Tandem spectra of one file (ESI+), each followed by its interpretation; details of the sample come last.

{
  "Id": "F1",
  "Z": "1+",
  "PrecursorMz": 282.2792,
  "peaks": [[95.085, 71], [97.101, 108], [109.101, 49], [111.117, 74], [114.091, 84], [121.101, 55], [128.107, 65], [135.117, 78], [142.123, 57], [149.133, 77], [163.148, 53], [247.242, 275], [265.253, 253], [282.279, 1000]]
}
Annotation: C18H35NO, seen as [M+H]+: FA 18:1 amide. Compound class: fatty acid amide. Retention time: 25.3 min.
Annotated peaks: 95.085: C7H11+; 97.101: C7H13+; 109.101: C8H13+; 111.117: C8H15+; 114.091: C6H12NO+; 121.101: C9H13+; 128.107: C7H14NO+; 135.117: C10H15+; 142.123: C8H16NO+; 149.133: C11H17+; 247.242: C18H31+ loss of H2O + NH3; 265.253: C18H33O+ loss of NH3; 282.279: precursor

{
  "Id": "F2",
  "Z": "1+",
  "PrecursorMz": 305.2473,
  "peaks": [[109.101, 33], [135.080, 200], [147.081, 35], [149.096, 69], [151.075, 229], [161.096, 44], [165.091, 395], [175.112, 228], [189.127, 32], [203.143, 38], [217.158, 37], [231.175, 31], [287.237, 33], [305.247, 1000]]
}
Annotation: The ion is C20H33O2+. Retention time: 25.4 min.
Annotated peaks: 109.101: C8H13+; 135.080: C9H11O+; 147.081: C10H11O+; 149.096: C10H13O+; 151.075: C9H11O2+; 161.096: C11H13O+; 165.091: C10H13O2+; 175.112: C12H15O+; 189.127: C13H17O+; 203.143: C14H19O+; 217.158: C15H21O+ loss of C5H12O; 231.175: C16H23O+ loss of C4H10O; 287.237: C20H31O+ loss of H2O; 305.247: precursor

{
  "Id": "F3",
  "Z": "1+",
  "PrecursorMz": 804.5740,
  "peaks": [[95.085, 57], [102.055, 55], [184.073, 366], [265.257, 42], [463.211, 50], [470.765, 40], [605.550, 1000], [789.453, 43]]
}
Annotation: Likely formula C43H82NO10P ([M+H]+, ion C43H83NO10P+). Retention time: 25.6 min.
Possible structures for C43H82NO10P [M+H]+ (probability): CCCCCCCCC=CCCCCCCCC(=O)OC(COC(=O)CCCCCCCCCCCCCCCCC)COP(=O)(O)OCCNCC(=O)O (30%); PT(18:0/18:1(9Z)), CCCCCCCCC=CCCCCCCCC(=O)OC(COC(=O)CCCCCCCCCCCCCCCCC)COP(=O)(O)OC(C)C(N)C(=O)O (11%); CCCCCCCCC=CCCCCCCCC(=O)OC(COC(=O)CCCCCCCCCCCCCCCCC)COP(=O)(O)OCC(NC)C(=O)O (3%); not listed (56%)
Annotated peaks: 95.085: C7H11+; 102.055: C4H8NO2+; 184.073: C5H15NO4P+; 605.550: C39H73O4+

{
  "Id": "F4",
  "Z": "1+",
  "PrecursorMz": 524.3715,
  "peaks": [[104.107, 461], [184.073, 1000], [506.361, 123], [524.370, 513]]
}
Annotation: Fragments are those of a lysophosphatidylcholine. Mass fits LPC 18:0, C26H54NO7P, as [M+H]+. Retention time: 25.8 min.
Annotated peaks: 104.107: C5H14NO+; 184.073: C5H15NO4P+; 506.361: C26H53NO6P+ loss of H2O; 524.370: precursor

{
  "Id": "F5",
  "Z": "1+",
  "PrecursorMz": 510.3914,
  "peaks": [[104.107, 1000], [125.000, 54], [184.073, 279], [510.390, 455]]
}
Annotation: Lipid LPC O-18:0 (C26H56NO6P, [M+H]+), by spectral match. Retention time: 25.9 min.
Annotated peaks: 104.107: C5H14NO+; 125.000: C2H6O4P+; 184.073: C5H15NO4P+; 510.390: precursor

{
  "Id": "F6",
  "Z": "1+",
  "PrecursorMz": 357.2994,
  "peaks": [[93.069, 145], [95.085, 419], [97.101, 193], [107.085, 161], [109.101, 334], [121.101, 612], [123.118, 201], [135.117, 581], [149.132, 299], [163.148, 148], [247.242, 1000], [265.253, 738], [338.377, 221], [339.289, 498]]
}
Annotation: C21H40O4, [M+H]+: MG 18:1 or an isomer (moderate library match). Retention time: 25.9 min.
Annotated peaks: 93.069: C7H9+; 95.085: C7H11+; 97.101: C7H13+; 107.085: C8H11+; 109.101: C8H13+; 121.101: C9H13+; 123.118: C9H15+; 135.117: C10H15+; 149.132: C11H17+; 163.148: C12H19+; 247.242: C18H31+; 265.253: C18H33O+ loss of C3H8O3; 339.289: C21H39O3+ loss of H2O

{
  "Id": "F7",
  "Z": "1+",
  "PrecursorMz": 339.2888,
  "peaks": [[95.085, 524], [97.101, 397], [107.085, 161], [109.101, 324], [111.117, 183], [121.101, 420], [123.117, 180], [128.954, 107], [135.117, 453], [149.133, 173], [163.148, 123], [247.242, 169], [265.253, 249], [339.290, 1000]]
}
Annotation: The ion is C21H39O3+. Retention time: 25.9 min.
Annotated peaks: 95.085: C7H11+; 97.101: C7H13+; 107.085: C8H11+; 109.101: C8H13+; 111.117: C8H15+; 121.101: C9H13+; 123.117: C9H15+; 135.117: C10H15+; 149.133: C11H17+; 163.148: C12H19+; 247.242: C18H31+ loss of C3H8O3; 265.253: C18H33O+ loss of C3H6O2; 339.290: precursor

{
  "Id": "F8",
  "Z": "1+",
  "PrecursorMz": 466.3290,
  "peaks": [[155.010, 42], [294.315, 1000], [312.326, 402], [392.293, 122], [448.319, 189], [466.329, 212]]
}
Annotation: Likely formula C23H48NO6P ([M+H]+, ion C23H49NO6P+). Retention time: 26.0 min.
Annotated peaks: 155.010: C3H8O5P+; 294.315: C20H40N+; 312.326: C20H42NO+; 392.293: C20H43NO4P+ loss of C3H6O2; 448.319: C23H47NO5P+ loss of H2O; 466.329: precursor

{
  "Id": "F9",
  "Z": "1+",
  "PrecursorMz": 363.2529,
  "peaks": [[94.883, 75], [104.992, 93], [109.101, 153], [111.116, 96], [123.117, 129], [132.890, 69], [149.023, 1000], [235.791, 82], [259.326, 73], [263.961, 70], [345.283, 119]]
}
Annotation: Likely formula C22H34O4 ([M+H]+, ion C22H35O4+). Likely class: Benzene and substituted derivatives. Retention time: 26.0 min.
Possible structures for C22H34O4 [M+H]+ (probability): Diheptyl phthalate, CCCCCCCOC(=O)c1ccccc1C(=O)OCCCCCCC (9%); 2-tetradecoxycarbonylbenzoic acid, CCCCCCCCCCCCCCOC(=O)c1ccccc1C(=O)O (5%); Diisoheptyl phthalate, CC(C)CCCCOC(=O)c1ccccc1C(=O)OCCCCC(C)C (4%); not listed (82%)
Annotated peaks: 109.101: C8H13+; 111.116: C8H15+; 123.117: C9H15+; 149.023: C8H5O3+

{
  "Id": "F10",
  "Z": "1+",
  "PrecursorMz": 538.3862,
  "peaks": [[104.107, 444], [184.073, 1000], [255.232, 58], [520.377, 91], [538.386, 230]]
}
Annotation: [M+H]+ of LPC 19:0, C27H56NO7P (rule-based lipid annotation). Retention time: 26.2 min.
Annotated peaks: 104.107: C5H14NO+; 184.073: C5H15NO4P+; 255.232: C16H31O2+; 520.377: C27H55NO6P+ loss of H2O; 538.386: precursor

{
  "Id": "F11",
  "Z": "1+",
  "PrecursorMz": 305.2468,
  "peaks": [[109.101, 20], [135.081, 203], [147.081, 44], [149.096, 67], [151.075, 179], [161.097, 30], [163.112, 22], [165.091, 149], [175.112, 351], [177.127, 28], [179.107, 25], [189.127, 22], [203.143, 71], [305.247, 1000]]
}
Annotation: The ion is C20H33O2+. Retention time: 26.4 min.
Annotated peaks: 109.101: C8H13+; 135.081: C9H11O+; 147.081: C10H11O+; 149.096: C10H13O+; 151.075: C9H11O2+; 161.097: C11H13O+; 163.112: C11H15O+; 165.091: C10H13O2+; 175.112: C12H15O+; 177.127: C12H17O+; 179.107: C11H15O2+; 189.127: C13H17O+; 203.143: C14H19O+; 305.247: precursor

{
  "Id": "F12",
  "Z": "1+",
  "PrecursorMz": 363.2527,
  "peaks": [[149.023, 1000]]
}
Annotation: Likely formula C22H34O4 ([M+H]+, ion C22H35O4+). Likely class: Benzene and substituted derivatives. Retention time: 27.0 min.
Possible structures for C22H34O4 [M+H]+ (probability): Diheptyl phthalate, CCCCCCCOC(=O)c1ccccc1C(=O)OCCCCCCC (9%); 2-tetradecoxycarbonylbenzoic acid, CCCCCCCCCCCCCCOC(=O)c1ccccc1C(=O)O (5%); Diisoheptyl phthalate, CC(C)CCCCOC(=O)c1ccccc1C(=O)OCCCCC(C)C (4%); not listed (82%)
Annotated peaks: 149.023: C8H5O3+

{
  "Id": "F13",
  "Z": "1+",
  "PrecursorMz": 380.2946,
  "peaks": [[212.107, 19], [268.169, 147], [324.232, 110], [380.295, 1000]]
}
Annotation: Likely formula C26H37NO ([M+H]+, ion C26H38NO+). Retention time: 27.1 min.
Possible structures for C26H37NO [M+H]+ (probability): 2-phenyl-N-(2,4,6-tritert-butylphenyl)acetamide, CC(C)(C)c1cc(C(C)(C)C)c(NC(=O)Cc2ccccc2)c(C(C)(C)C)c1 (22%); Cc1ccc(C(=O)Nc2c(C(C)(C)C)cc(C(C)(C)C)cc2C(C)(C)C)cc1 (in silico) (4%); not listed (74%)
Annotated peaks: 212.107: C14H14NO+; 268.169: C18H22NO+; 324.232: C22H30NO+ loss of C4H8; 380.295: precursor

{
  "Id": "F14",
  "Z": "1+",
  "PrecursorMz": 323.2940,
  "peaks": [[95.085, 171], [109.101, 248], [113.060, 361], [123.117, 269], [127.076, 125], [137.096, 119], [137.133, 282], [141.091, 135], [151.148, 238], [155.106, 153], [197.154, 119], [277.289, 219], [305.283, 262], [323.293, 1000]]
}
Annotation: Likely formula C21H38O2 ([M+H]+, ion C21H39O2+). Retention time: 27.4 min.
Possible structures for C21H38O2 [M+H]+ (probability): 3-Hexadecyl-5-methylfuran-2(5H)-one, CCCCCCCCCCCCCCCCC1=CC(C)OC1=O (16%); not listed (84%)
Annotated peaks: 95.085: C7H11+; 109.101: C8H13+; 113.060: C6H9O2+; 123.117: C9H15+; 127.076: C7H11O2+; 137.096: C9H13O+; 137.133: C10H17+; 141.091: C8H13O2+; 151.148: C11H19+; 155.106: C9H15O2+; 197.154: C12H21O2+; 277.289: C20H37+ loss of CH2O2; 305.283: C21H37O+ loss of H2O; 323.293: precursor

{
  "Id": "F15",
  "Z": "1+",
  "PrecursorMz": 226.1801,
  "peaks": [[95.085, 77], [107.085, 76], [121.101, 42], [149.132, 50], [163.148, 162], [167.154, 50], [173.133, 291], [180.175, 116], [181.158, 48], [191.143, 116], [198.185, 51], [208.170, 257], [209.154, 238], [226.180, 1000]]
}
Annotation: The ion is C13H24NO2+. Retention time: 27.8 min.
Annotated peaks: 95.085: C7H11+; 107.085: C8H11+; 121.101: C9H13+; 149.132: C11H17+ loss of C2H7NO2; 163.148: C12H19+ loss of CH5NO2; 173.133: C13H17+ loss of 2 H2O + NH3; 180.175: C12H22N+ loss of CH2O2; 181.158: C12H21O+ loss of CH3NO; 191.143: C13H19O+ loss of H2O + NH3; 198.185: C12H24NO+ loss of CO; 208.170: C13H22NO+ loss of H2O; 209.154: C13H21O2+ loss of NH3; 226.180: precursor

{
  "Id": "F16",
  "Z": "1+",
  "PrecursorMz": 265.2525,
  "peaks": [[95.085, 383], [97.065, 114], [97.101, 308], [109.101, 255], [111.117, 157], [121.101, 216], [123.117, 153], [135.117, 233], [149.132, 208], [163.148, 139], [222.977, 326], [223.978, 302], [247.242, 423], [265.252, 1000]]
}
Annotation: The ion is C18H33O+. Likely class: Fatty Acyls. Retention time: 28.0 min.
Annotated peaks: 95.085: C7H11+; 97.065: C6H9O+; 97.101: C7H13+; 109.101: C8H13+; 111.117: C8H15+; 121.101: C9H13+; 123.117: C9H15+; 135.117: C10H15+; 149.132: C11H17+; 163.148: C12H19+; 247.242: C18H31+ loss of H2O; 265.252: precursor

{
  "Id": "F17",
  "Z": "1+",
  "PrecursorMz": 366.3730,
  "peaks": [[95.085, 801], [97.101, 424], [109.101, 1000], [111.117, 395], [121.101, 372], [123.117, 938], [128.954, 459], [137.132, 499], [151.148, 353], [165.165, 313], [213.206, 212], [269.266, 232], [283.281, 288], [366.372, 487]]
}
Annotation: The ion is C24H48NO+. Retention time: 28.3 min.
Annotated peaks: 95.085: C7H11+; 97.101: C7H13+; 109.101: C8H13+; 111.117: C8H15+; 121.101: C9H13+; 123.117: C9H15+; 137.132: C10H17+; 151.148: C11H19+; 366.372: precursor

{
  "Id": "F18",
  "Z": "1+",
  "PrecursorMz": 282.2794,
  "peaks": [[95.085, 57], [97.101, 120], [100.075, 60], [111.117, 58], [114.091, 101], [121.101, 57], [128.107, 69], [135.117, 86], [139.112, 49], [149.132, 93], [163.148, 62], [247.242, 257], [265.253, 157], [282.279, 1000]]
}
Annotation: C18H35NO, seen as [M+H]+: FA 18:1 amide. Retention time: 29.1 min.
Annotated peaks: 95.085: C7H11+; 97.101: C7H13+; 100.075: C5H10NO+; 111.117: C8H15+; 114.091: C6H12NO+; 121.101: C9H13+; 128.107: C7H14NO+; 135.117: C10H15+; 139.112: C9H15O+; 149.132: C11H17+; 247.242: C18H31+ loss of H2O + NH3; 265.253: C18H33O+ loss of NH3; 282.279: precursor

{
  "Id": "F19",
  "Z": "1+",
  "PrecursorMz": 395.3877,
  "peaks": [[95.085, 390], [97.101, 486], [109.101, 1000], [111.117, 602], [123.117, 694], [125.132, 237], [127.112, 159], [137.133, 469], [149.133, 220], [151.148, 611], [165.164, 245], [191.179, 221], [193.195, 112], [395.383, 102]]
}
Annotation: Likely formula C26H50O2 ([M+H]+, ion C26H51O2+). Retention time: 29.6 min.
Annotated peaks: 95.085: C7H11+; 97.101: C7H13+; 109.101: C8H13+; 111.117: C8H15+; 123.117: C9H15+; 125.132: C9H17+; 127.112: C8H15O+; 137.133: C10H17+; 149.133: C11H17+; 151.148: C11H19+; 165.164: C12H21+; 191.179: C14H23+; 193.195: C14H25+

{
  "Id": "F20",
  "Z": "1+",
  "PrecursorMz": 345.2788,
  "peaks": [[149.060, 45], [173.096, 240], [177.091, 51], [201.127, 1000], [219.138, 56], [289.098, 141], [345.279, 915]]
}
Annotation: The ion is C23H37O2+. Retention time: 29.8 min.
Annotated peaks: 149.060: C9H9O2+; 173.096: C12H13O+; 177.091: C11H13O2+; 201.127: C14H17O+; 219.138: C14H19O2+; 345.279: precursor

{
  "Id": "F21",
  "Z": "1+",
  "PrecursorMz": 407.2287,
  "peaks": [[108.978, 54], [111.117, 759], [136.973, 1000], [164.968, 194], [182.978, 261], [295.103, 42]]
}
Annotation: Likely formula C20H38O4S2 ([M+H]+, ion C20H39O4S2+). Retention time: 29.9 min.
Possible structures for C20H38O4S2 [M+H]+ (probability): CCCCC(CC)COC(=O)CSSCC(=O)OCC(CC)CCCC (26%); CC(C)CCCCCOC(=O)CSSCC(=O)OCCCCCC(C)C (12%); octyl 2-[(2-octoxy-2-oxoethyl)disulfanyl]acetate, CCCCCCCCOC(=O)CSSCC(=O)OCCCCCCCC (6%); not listed (56%)
Annotated peaks: 108.978: C2H5OS2+; 111.117: C8H15+; 136.973: C3H5O2S2+; 164.968: C4H5O3S2+; 182.978: C4H7O4S2+; 295.103: C12H23O4S2+

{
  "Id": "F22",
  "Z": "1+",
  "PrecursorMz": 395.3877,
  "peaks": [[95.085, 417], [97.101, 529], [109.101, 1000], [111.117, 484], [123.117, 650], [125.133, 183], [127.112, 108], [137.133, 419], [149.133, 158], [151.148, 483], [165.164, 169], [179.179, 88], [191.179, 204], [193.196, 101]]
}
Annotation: Likely formula C26H50O2 ([M+H]+, ion C26H51O2+). Retention time: 30.8 min.
Annotated peaks: 95.085: C7H11+; 97.101: C7H13+; 109.101: C8H13+; 111.117: C8H15+; 123.117: C9H15+; 125.133: C9H17+; 127.112: C8H15O+; 137.133: C10H17+; 149.133: C11H17+; 151.148: C11H19+; 165.164: C12H21+; 179.179: C13H23+; 191.179: C14H23+; 193.196: C14H25+

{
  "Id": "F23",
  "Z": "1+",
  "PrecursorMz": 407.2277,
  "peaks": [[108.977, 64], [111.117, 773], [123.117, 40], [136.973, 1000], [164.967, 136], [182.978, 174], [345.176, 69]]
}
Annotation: Likely formula C20H38O4S2 ([M+H]+, ion C20H39O4S2+). Retention time: 30.9 min.
Possible structures for C20H38O4S2 [M+H]+ (probability): CCCCC(CC)COC(=O)CSSCC(=O)OCC(CC)CCCC (26%); CC(C)CCCCCOC(=O)CSSCC(=O)OCCCCCC(C)C (12%); octyl 2-[(2-octoxy-2-oxoethyl)disulfanyl]acetate, CCCCCCCCOC(=O)CSSCC(=O)OCCCCCCCC (6%); not listed (56%)
Annotated peaks: 108.977: C2H5OS2+; 111.117: C8H15+; 123.117: C9H15+; 136.973: C3H5O2S2+; 164.967: C4H5O3S2+; 182.978: C4H7O4S2+

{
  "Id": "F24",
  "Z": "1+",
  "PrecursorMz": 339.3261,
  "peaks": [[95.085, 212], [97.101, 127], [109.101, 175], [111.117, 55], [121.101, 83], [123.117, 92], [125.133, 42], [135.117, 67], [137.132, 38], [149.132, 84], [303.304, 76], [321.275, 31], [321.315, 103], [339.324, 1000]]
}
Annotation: Likely formula C22H42O2 ([M+H]+, ion C22H43O2+). Retention time: 31.3 min.
Annotated peaks: 95.085: C7H11+; 97.101: C7H13+; 109.101: C8H13+; 111.117: C8H15+; 121.101: C9H13+; 123.117: C9H15+; 125.133: C9H17+; 135.117: C10H15+; 137.132: C10H17+; 149.132: C11H17+; 303.304: C22H39+ loss of 2 H2O; 321.315: C22H41O+ loss of H2O; 339.324: precursor

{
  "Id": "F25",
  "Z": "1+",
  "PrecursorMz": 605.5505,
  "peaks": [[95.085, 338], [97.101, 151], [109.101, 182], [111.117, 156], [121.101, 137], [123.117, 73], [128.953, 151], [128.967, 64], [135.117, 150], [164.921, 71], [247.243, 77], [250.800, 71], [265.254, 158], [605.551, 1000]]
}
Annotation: Likely formula C39H74O5 ([M+H-H2O]+, ion C39H73O4+). Likely class: Glycerolipids. Retention time: 32.1 min.
Annotated peaks: 95.085: C7H11+; 97.101: C7H13+; 109.101: C8H13+; 111.117: C8H15+; 121.101: C9H13+; 123.117: C9H15+; 135.117: C10H15+; 247.243: C18H31+; 605.551: precursor

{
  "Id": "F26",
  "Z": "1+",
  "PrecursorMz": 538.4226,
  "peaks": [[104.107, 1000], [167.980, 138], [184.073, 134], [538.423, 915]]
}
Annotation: Likely formula C28H60NO6P ([M+H]+, ion C28H61NO6P+). Retention time: 32.5 min.
Annotated peaks: 104.107: C5H14NO+; 184.073: C5H15NO4P+; 538.423: precursor

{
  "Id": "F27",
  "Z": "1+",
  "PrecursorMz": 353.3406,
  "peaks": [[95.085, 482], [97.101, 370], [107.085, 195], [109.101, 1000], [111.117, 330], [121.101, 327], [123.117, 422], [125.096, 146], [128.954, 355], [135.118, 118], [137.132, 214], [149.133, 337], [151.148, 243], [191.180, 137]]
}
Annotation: Likely formula C23H44O2 ([M+H]+, ion C23H45O2+). Retention time: 33.0 min.
Annotated peaks: 95.085: C7H11+; 97.101: C7H13+; 107.085: C8H11+; 109.101: C8H13+; 111.117: C8H15+; 121.101: C9H13+; 123.117: C9H15+; 125.096: C8H13O+; 135.118: C10H15+; 137.132: C10H17+; 149.133: C11H17+; 151.148: C11H19+; 191.180: C14H23+

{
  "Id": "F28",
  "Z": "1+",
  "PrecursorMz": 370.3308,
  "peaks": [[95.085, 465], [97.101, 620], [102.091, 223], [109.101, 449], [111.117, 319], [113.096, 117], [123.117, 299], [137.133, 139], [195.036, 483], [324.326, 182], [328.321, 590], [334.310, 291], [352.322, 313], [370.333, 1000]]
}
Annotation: Likely formula C22H43NO3 ([M+H]+, ion C22H44NO3+). Retention time: 33.1 min.
Possible structures for C22H43NO3 [M+H]+ (probability): 2-acetamidoicosanoic acid, CCCCCCCCCCCCCCCCCCC(NC(C)=O)C(=O)O (19%); not listed (81%)
Annotated peaks: 95.085: C7H11+; 97.101: C7H13+; 102.091: C5H12NO+; 109.101: C8H13+; 111.117: C8H15+; 113.096: C7H13O+; 123.117: C9H15+; 137.133: C10H17+; 324.326: C21H42NO+ loss of CH2O2; 328.321: C20H42NO2+ loss of C2H2O; 334.310: C22H40NO+ loss of 2 H2O; 352.322: C22H42NO2+ loss of H2O; 370.333: precursor

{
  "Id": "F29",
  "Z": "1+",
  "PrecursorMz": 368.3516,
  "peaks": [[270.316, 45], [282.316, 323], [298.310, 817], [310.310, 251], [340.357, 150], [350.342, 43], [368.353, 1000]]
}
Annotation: The ion is C23H46NO2+. Retention time: 33.7 min.
Annotated peaks: 270.316: C18H40N+ loss of C5H6O2; 282.316: C19H40N+ loss of C4H6O2; 298.310: C19H40NO+ loss of C4H6O; 310.310: C20H40NO+ loss of C3H6O; 340.357: C22H46NO+ loss of CO; 350.342: C23H44NO+ loss of H2O; 368.353: precursor

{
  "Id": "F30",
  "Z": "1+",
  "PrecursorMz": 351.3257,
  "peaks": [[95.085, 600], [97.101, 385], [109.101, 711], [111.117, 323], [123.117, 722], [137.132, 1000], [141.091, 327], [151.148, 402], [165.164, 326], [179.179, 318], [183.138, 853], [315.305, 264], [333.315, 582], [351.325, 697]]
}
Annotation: The ion is C23H43O2+. Retention time: 33.9 min.
Annotated peaks: 95.085: C7H11+; 97.101: C7H13+; 109.101: C8H13+; 111.117: C8H15+; 123.117: C9H15+; 137.132: C10H17+; 141.091: C8H13O2+; 151.148: C11H19+; 165.164: C12H21+; 179.179: C13H23+; 183.138: C11H19O2+; 315.305: C23H39+ loss of 2 H2O; 333.315: C23H41O+ loss of H2O; 351.325: precursor

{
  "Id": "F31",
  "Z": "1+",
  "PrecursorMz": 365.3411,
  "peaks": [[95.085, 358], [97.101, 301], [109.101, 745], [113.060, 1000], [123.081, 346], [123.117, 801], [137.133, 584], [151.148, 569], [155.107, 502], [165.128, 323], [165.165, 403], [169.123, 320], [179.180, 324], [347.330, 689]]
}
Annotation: The ion is C24H45O2+. Retention time: 35.9 min.
Annotated peaks: 95.085: C7H11+; 97.101: C7H13+; 109.101: C8H13+; 113.060: C6H9O2+; 123.081: C8H11O+; 123.117: C9H15+; 137.133: C10H17+; 151.148: C11H19+; 155.107: C9H15O2+; 165.128: C11H17O+; 165.165: C12H21+; 169.123: C10H17O2+; 179.180: C13H23+; 347.330: C24H43O+ loss of H2O

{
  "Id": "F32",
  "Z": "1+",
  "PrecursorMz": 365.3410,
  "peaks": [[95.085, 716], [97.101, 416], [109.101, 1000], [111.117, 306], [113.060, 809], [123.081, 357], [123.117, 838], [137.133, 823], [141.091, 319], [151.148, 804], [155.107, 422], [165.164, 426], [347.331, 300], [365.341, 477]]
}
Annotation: The ion is C24H45O2+. Retention time: 37.1 min.
Annotated peaks: 95.085: C7H11+; 97.101: C7H13+; 109.101: C8H13+; 111.117: C8H15+; 113.060: C6H9O2+; 123.081: C8H11O+; 123.117: C9H15+; 137.133: C10H17+; 141.091: C8H13O2+; 151.148: C11H19+; 155.107: C9H15O2+; 165.164: C12H21+; 347.331: C24H43O+ loss of H2O; 365.341: precursor

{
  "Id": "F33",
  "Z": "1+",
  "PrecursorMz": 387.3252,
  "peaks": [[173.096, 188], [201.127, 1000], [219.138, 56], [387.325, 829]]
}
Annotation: Ion formula probably C26H43O2+. Retention time: 37.5 min.
Annotated peaks: 173.096: C12H13O+; 201.127: C14H17O+; 219.138: C14H19O2+; 387.325: precursor

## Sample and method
Organism: Homo sapiens
MS platform: LTQ Orbitrap Velos
Sample metadata: method: lipidomics, positive mode; time: 0 hours; treatment: MERS-CoV delta4b mutant infection; material: Calu-3 2B4 cells
Data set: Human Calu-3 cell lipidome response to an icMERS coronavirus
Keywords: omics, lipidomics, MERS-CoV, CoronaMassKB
